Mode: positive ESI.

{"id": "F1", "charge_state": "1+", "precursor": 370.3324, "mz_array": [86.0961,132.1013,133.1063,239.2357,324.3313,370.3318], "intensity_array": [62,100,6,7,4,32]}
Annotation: Likely formula C22H43NO3 ([M+H]+, ion C22H44NO3+). Class: Carboxylic acids and derivatives. RT 452 s.
Ranked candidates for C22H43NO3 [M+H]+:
Leu-C16:0, CCCCCCCCCCCCCCCC(=O)NC(CC(C)C)C(=O)O, p=30%
N-Palmitoyl isoleucine, CCCCCCCCCCCCCCCC(=O)NC(C(=O)O)C(C)CC, p=9%
none of these, p=61%

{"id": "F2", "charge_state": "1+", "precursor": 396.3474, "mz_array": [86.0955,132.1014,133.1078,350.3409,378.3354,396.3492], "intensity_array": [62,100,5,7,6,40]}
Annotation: Assigned ions: 132.1014 C6H14NO2+, 86.0955 C5H12N+. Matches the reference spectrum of FA 18:1 amide of leucine: C24H45NO3, ion [M+H]+. The chain is known only by its carbons and double bonds. Class: N-acyl amide. RT 457 s.

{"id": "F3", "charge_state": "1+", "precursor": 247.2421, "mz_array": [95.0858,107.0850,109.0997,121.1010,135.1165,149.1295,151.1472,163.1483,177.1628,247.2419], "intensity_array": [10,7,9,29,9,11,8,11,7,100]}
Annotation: Fragment formulas: 163.1483 C12H19+, 121.1010 C9H13+. The ion is C18H31+. RT 388 s.

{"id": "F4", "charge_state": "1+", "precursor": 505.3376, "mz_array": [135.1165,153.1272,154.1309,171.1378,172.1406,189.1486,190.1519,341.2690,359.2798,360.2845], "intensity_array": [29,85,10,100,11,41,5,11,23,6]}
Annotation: [M+H]+ of Rha-C10-C10 (C26H48O9); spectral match. CCCCCCCC(CC(=O)O)OC(=O)CC(CCCCCCC)OC1OC(C)C(O)C(O)C1O Regioisomers cannot be ruled out by MS2. Belongs to Fatty Acyls. RT 377 s.

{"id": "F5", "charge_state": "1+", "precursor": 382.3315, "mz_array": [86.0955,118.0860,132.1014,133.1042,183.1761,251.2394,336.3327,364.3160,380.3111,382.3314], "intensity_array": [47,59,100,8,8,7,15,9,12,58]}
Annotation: Peaks explained: 132.1014 C6H14NO2+, 118.0860 C5H12NO2+, 86.0955 C5H12N+. Likely formula C23H43NO3 ([M+H]+, ion C23H44NO3+). Class: Carboxylic acids and derivatives. RT 445 s.

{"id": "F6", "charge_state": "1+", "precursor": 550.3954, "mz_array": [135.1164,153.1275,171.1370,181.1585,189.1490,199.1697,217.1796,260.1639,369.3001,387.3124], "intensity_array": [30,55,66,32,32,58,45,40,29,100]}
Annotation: The ion is C28H56NO9+. Class: Fatty Acyls. RT 413 s.

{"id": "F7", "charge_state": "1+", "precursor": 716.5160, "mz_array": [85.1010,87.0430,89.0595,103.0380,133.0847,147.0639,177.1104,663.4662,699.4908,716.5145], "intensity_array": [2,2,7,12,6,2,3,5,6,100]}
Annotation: Likely formula C35H70O13 ([M+NH4]+, ion C35H74NO13+). Class: Carboxylic acids and derivatives. RT 410 s.
Ranked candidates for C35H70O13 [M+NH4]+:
CCCCCCCCCCCCCOCCOCCOCCOCCOCCOCCOCCOCCOCCOCCOCC(=O)O, p=49%
none of these, p=51%

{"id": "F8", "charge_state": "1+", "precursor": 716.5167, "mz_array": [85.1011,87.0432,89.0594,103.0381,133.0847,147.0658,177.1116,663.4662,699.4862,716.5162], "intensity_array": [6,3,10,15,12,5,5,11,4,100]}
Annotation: Likely formula C35H70O13 ([M+NH4]+, ion C35H74NO13+). Class: Carboxylic acids and derivatives. RT 411 s.
Ranked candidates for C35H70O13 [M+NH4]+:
CCCCCCCCCCCCCOCCOCCOCCOCCOCCOCCOCCOCCOCCOCCOCC(=O)O, p=49%
none of these, p=51%

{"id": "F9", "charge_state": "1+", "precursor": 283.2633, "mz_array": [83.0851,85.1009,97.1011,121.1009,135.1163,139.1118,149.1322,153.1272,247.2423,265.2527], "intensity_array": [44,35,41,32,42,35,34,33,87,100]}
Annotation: Peaks explained: 265.2527 C18H33O+, 247.2423 C18H31+, 83.0851 C6H11+. The ion is C18H35O2+. RT 385 s.

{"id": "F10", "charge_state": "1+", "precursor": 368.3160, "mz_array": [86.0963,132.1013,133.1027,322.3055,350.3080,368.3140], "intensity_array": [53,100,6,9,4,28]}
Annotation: Lipid FA 16:1 amide of leucine (C22H41NO3, [M+H]+); chains and positions are not fixed. RT 424 s.

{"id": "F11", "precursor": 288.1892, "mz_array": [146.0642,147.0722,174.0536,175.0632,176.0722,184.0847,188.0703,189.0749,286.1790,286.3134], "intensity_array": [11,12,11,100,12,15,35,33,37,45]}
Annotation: Unassigned. RT 479 s.

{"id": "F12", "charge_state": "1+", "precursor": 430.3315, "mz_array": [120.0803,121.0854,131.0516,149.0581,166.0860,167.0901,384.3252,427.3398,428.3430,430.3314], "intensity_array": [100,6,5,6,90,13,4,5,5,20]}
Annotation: Main product ions: 384.3252 C26H42NO+, 166.0860 C9H12NO2+, 120.0803 C8H10N+. Likely formula C27H43NO3 ([M+H]+, ion C27H44NO3+). Class: Carboxylic acids and derivatives. RT 455 s.

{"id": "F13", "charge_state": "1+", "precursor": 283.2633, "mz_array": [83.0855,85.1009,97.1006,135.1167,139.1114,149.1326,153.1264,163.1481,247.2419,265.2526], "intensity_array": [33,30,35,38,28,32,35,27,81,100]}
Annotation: The ion is C18H35O2+. RT 384 s.

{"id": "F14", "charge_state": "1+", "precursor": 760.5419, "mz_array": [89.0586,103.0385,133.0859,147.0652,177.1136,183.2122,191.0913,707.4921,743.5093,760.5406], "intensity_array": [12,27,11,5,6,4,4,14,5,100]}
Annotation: Main product ions: 707.4921 C37H71O12+, 191.0913 C8H15O5+, 147.0652 C6H11O4+, 133.0859 C6H13O3+, 103.0385 C4H7O3+, 89.0586 C4H9O2+. The ion is C37H78NO14+. Class: Carboxylic acids and derivatives. RT 408 s.

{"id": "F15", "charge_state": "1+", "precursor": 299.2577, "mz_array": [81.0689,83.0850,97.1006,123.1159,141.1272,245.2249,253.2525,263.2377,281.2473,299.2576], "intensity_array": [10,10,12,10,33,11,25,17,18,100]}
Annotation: The ion is C18H35O3+. Class: Fatty Acyls. RT 396 s.

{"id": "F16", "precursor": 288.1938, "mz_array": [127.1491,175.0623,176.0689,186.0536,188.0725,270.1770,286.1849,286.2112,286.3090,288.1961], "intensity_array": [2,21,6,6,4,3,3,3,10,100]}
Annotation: Unknown. RT 470 s.

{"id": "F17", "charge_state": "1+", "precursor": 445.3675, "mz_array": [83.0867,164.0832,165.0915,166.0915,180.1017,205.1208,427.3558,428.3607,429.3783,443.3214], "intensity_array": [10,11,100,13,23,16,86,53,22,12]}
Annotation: Main product ions: 427.3558 C29H47O2+, 165.0915 C10H13O2+. The ion is C29H49O3+. Class: Prenol lipids. RT 485 s.

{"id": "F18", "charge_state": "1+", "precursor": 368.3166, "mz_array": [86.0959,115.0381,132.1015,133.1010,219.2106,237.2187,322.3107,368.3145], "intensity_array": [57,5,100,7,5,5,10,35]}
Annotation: Main product ions: 322.3107 C21H40NO+, 133.1010 C10H13+, 132.1015 C6H14NO2+, 86.0959 C5H12N+. Lipid FA 16:1 amide of leucine (C22H41NO3, [M+H]+); chains and positions are not fixed. RT 426 s.

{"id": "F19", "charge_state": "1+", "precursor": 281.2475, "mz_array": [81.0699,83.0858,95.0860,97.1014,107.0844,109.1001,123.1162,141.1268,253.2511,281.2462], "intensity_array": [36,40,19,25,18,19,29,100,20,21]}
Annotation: Fragment formulas: 141.1268 C9H17O+, 123.1162 C9H15+, 83.0858 C6H11+, 81.0699 C6H9+. The ion is C18H33O2+. RT 396 s.

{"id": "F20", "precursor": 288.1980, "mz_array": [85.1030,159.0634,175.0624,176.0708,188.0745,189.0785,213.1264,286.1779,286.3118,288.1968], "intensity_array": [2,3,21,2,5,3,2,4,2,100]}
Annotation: No confident match or formula. RT 487 s.

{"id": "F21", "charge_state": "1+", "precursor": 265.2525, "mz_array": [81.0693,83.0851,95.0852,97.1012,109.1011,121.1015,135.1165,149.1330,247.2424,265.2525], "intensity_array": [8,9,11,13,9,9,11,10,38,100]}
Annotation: The ion is C18H33O+. Class: Fatty Acyls. RT 386 s.

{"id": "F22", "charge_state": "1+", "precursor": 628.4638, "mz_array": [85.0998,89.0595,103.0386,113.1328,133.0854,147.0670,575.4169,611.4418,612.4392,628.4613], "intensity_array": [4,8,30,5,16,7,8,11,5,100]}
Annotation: The ion is C31H66NO11+. Class: Carboxylic acids and derivatives. RT 411 s.

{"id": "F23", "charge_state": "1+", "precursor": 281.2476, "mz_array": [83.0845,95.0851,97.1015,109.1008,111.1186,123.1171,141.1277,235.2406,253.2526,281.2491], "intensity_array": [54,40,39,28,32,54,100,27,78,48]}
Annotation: The ion is C18H33O2+. RT 397 s.

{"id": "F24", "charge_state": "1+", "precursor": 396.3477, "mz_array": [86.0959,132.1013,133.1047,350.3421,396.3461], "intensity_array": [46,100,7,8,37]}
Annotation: [M+H]+ of FA 18:1 amide of leucine, C24H45NO3; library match, given at the level the spectrum supports. Double-bond position and branching are not determined. Belongs to N-acyl amide. RT 458 s.

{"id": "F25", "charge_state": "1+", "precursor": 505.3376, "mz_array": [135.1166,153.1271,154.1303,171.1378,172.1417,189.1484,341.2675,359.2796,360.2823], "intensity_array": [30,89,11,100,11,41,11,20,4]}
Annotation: Losses: C6H10O4 (an anhydro-deoxyhexose) to 359.2796. Neutral formula C26H48O9 ([M+H]+); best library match Rha-C10-C10, SMILES CCCCCCCC(CC(=O)O)OC(=O)CC(CCCCCCC)OC1OC(C)C(O)C(O)C1O. No standard was run, so an isomer is possible. Class: Lipids and lipid-like molecules / Fatty Acyls. RT 378 s.

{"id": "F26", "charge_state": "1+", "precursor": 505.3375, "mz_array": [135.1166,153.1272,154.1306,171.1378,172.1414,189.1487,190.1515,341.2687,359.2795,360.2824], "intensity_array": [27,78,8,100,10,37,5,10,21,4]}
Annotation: Neutral losses: C6H10O4 (an anhydro-deoxyhexose) to 359.2795. Putatively Rha-C10-C10 (C26H48O9, [M+H]+): C(CCC)CCCC(CC(=O)OC(CCCCCCC)CC(=O)O)OC1OC(C)C(O)C(O)C1O Isomers are not excluded. Belongs to Lipids and lipid-like molecules > Fatty Acyls. RT 376 s.

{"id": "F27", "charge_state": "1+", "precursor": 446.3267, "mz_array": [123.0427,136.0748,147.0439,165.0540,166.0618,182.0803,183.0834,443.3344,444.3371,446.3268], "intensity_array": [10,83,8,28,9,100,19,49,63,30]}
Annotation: The ion is C27H44NO4+. Class: Carboxylic acids and derivatives. RT 416 s.

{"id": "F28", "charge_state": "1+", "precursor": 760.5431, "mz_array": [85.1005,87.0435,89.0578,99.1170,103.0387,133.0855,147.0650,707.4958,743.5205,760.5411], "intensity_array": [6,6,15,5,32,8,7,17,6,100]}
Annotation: Likely formula C37H74O14 ([M+NH4]+, ion C37H78NO14+). Class: Carboxylic acids and derivatives. RT 411 s.
Ranked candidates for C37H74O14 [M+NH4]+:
CCCCCCCCCCCCCOCCOCCOCCOCCOCCOCCOCCOCCOCCOCCOCCOCC(=O)O, p=49%
none of these, p=51%

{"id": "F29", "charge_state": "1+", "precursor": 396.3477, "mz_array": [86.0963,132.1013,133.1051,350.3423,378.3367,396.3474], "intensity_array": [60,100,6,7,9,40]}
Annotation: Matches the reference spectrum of FA 18:1 amide of leucine: C24H45NO3, ion [M+H]+. The chain is known only by its carbons and double bonds. (N-acyl amide). RT 459 s.

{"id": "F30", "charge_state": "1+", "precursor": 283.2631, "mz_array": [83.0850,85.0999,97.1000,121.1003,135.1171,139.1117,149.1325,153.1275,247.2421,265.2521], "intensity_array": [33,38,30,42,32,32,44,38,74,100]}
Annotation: The ion is C18H35O2+. RT 384 s.

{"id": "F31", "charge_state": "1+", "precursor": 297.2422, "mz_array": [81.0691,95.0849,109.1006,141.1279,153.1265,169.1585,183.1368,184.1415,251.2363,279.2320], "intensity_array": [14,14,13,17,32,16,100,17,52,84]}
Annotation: Peaks explained: 279.2320 C18H31O2+, 251.2363 C17H31O+, 183.1368 C11H19O2+. The ion is C18H33O3+. RT 382 s.

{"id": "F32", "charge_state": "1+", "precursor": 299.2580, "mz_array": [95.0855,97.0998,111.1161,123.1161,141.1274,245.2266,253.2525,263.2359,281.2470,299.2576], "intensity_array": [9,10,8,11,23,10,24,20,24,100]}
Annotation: The ion is C18H35O3+. Class: Fatty Acyls. RT 397 s.

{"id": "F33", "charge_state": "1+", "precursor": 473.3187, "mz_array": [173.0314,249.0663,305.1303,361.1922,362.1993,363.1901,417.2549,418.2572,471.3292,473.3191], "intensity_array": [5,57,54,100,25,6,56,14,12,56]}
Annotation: Likely formula C29H45O3P ([M+H]+, ion C29H46O3P+). Class: Benzene and substituted derivatives. RT 502 s.
Ranked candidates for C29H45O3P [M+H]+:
CC(C)(C)c1ccc(OP(C)(=O)Oc2ccc(C(C)(C)C)cc2C(C)(C)C)c(C(C)(C)C)c1, p=25%
bis(2,4-ditert-butylphenyl) methyl phosphite, COP(Oc1ccc(C(C)(C)C)cc1C(C)(C)C)Oc1ccc(C(C)(C)C)cc1C(C)(C)C, p=14%
Cc1cc(C(C)(C)C)c(OP(O)Oc2ccc(C(C)(C)C)cc2C(C)(C)C)c(C(C)(C)C)c1, p=11%
none of these, p=50%

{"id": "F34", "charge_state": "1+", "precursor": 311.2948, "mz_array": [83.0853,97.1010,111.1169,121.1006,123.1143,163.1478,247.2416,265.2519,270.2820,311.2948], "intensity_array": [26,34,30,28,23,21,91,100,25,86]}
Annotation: Assigned ions: 265.2519 C18H33O+, 247.2416 C18H31+, 121.1006 C9H13+, 111.1169 C8H15+, 97.1010 C7H13+, 83.0853 C6H11+. Likely formula C20H38O2 ([M+H]+, ion C20H39O2+). Class: Fatty Acyls. RT 456 s.

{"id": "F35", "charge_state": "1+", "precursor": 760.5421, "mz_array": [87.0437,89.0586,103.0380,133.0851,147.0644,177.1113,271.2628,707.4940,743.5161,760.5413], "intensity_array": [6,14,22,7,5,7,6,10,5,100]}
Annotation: Peaks explained: 707.4940 C37H71O12+, 177.1113 C8H17O4+, 133.0851 C6H13O3+, 103.0380 C4H7O3+, 89.0586 C4H9O2+, 87.0437 C4H7O2+. Likely formula C37H74O14 ([M+NH4]+, ion C37H78NO14+). Class: Carboxylic acids and derivatives. RT 410 s.
Ranked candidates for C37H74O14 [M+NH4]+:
CCCCCCCCCCCCCOCCOCCOCCOCCOCCOCCOCCOCCOCCOCCOCCOCC(=O)O, p=49%
none of these, p=51%

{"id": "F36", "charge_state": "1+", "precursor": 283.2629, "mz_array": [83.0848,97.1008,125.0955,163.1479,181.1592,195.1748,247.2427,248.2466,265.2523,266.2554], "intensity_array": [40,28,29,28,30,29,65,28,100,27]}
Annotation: Peaks explained: 265.2523 C18H33O+, 195.1748 C13H23O+, 181.1592 C12H21O+, 83.0848 C6H11+. The ion is C18H35O2+. RT 461 s.

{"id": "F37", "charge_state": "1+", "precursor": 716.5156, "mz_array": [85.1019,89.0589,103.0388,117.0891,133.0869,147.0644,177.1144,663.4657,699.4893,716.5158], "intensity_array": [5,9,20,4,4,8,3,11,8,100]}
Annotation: Likely formula C35H70O13 ([M+NH4]+, ion C35H74NO13+). Class: Carboxylic acids and derivatives. RT 412 s.
Ranked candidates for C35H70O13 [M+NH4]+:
CCCCCCCCCCCCCOCCOCCOCCOCCOCCOCCOCCOCCOCCOCCOCC(=O)O, p=49%
none of these, p=51%

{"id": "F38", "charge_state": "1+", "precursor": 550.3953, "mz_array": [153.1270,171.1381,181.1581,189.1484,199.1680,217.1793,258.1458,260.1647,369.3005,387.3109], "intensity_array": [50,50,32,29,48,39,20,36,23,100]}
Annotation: Fragment formulas: 387.3109 C22H43O5+, 171.1381 C10H19O2+. The ion is C28H56NO9+. Class: Fatty Acyls. RT 413 s.

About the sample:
Organism or sample type: Homo sapiens
MS platform: maXis
Preparation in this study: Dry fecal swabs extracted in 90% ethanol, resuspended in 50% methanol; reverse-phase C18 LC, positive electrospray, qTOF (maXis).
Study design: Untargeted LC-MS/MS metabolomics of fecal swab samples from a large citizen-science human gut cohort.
Material: feces
Extract: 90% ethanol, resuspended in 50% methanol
Data set: AmericanGut3K dataset
